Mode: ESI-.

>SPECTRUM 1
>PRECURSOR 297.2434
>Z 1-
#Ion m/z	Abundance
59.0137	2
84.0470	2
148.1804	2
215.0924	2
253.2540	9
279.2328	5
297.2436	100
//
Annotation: Ion C18H33O3-, likely [M-H]- of C18H34O3; structure open. Class: Fatty Acyls. Retention time: 3.9 min. CE 30.
Structure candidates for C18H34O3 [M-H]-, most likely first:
- 0.14 12-Oxooctadecanoic acid, CCCCCCC(=O)CCCCCCCCCCC(=O)O
- 0.09 18-oxooctadecanoic acid, O=CCCCCCCCCCCCCCCCCC(=O)O
- 0.08 4-Oxooctadecanoic acid, CCCCCCCCCCCCCCC(=O)CCC(=O)O
- 0.05 5-Ketostearic acid, CCCCCCCCCCCCCC(=O)CCCC(=O)O
- 0.64 other
Annotated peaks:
- m/z 59.0137 C2H3O2-
- m/z 253.2540 C17H33O- (CO2 lost)
- m/z 279.2328 C18H31O2- (H2O lost)
- m/z 297.2436 precursor

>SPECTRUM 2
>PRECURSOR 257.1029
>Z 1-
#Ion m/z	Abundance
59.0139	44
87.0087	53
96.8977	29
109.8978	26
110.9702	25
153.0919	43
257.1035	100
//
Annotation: Ion formula C12H17O6-; adduct and structure open. Retention time: 3.9 min. CE 30.
Annotated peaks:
- m/z 59.0139 C2H3O2- (C10H14O4 lost)
- m/z 87.0087 C3H3O3- (C9H14O3 lost)
- m/z 153.0919 C9H13O2- (C3H4O4 lost)
- m/z 257.1035 precursor

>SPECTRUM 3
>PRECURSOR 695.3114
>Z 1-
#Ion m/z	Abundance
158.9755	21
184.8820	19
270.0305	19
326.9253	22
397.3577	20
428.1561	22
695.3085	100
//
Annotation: No confident match or formula. Retention time: 3.9 min. CE 30.

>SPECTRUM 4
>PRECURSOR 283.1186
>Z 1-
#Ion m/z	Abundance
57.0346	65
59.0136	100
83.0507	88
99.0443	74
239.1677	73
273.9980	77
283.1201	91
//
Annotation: Ion formula C14H19O6-; adduct and structure open. Retention time: 3.9 min. CE 30.
Annotated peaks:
- m/z 57.0346 C3H5O-
- m/z 59.0136 C2H3O2-
- m/z 83.0507 C5H7O-
- m/z 99.0443 C5H7O2- (C9H12O4 lost)
- m/z 283.1201 precursor

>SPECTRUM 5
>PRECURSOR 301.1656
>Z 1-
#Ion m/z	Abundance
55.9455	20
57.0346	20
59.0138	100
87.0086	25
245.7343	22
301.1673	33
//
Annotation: Ion formula C15H25O6-; adduct and structure open. Retention time: 3.9 min. CE 30.
Annotated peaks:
- m/z 57.0346 C3H5O-
- m/z 59.0138 C2H3O2-
- m/z 87.0086 C3H3O3-
- m/z 301.1673 precursor

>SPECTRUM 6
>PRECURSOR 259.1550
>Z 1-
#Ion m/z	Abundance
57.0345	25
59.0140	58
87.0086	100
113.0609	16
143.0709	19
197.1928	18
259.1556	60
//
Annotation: Ion formula C13H23O5-; adduct and structure open. Retention time: 3.9 min. CE 30.
Annotated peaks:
- m/z 57.0345 C3H5O-
- m/z 59.0140 C2H3O2-
- m/z 87.0086 C3H3O3- (C10H20O2 lost)
- m/z 113.0609 C6H9O2- (C7H14O3 lost)
- m/z 143.0709 C7H11O3- (C6H12O2 lost)
- m/z 259.1556 precursor

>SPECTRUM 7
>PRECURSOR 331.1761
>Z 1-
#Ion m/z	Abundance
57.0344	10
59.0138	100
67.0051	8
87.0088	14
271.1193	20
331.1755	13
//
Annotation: Ion formula C16H27O7-; adduct and structure open. Retention time: 3.9 min. CE 30.
Annotated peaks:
- m/z 57.0344 C3H5O-
- m/z 59.0138 C2H3O2-
- m/z 87.0088 C3H3O3-
- m/z 271.1193 C13H19O6- (C3H8O lost)
- m/z 331.1755 precursor

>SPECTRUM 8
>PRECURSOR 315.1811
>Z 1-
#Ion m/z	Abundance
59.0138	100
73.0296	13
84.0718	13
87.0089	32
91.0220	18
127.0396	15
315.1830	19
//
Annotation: Ion formula C16H27O6-; adduct and structure open. Retention time: 3.9 min. CE 30.
Annotated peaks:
- m/z 59.0138 C2H3O2-
- m/z 73.0296 C3H5O2-
- m/z 87.0089 C3H3O3-
- m/z 127.0396 C6H7O3- (C10H20O3 lost)
- m/z 315.1830 precursor

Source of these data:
MS platform: Thermo Orbitrap ID-X Tribrid
Run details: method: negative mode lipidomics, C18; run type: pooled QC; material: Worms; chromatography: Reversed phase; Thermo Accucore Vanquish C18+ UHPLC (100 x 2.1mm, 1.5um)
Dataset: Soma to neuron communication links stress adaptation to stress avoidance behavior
